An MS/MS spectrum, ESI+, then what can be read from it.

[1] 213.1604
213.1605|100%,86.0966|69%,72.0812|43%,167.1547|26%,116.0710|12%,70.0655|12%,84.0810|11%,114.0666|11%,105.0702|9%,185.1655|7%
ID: Tentative composition C11H21N2O2+. Retention 117 s.
Peak assignments: m/z 70.0655 C4H8N+ (loss of C7H13NO2); m/z 72.0812 C4H10N+ (loss of C7H11NO2); m/z 84.0810 C5H10N+ (loss of C6H11NO2); m/z 86.0966 C5H12N+ (loss of C6H9NO2); m/z 105.0702 C8H9+ (loss of C3H12N2O2); m/z 116.0710 C5H10NO2+ (loss of C6H11N); m/z 167.1547 C10H19N2+ (loss of CH2O2); m/z 185.1655 C10H21N2O+ (loss of CO); m/z 213.1605 precursor

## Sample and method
Source: Mus musculus
Acquired on: Q Exactive
Study design: Fecal samples from additional Ldlr-/- mice were collected over time to study how diet and intermittent hypoxia and hypercapnia affect the gut metabolome, especially microbial conjugated bile acids. The design is longitudinal with repeated fecal sampling per mouse.
Material: feces
Dataset: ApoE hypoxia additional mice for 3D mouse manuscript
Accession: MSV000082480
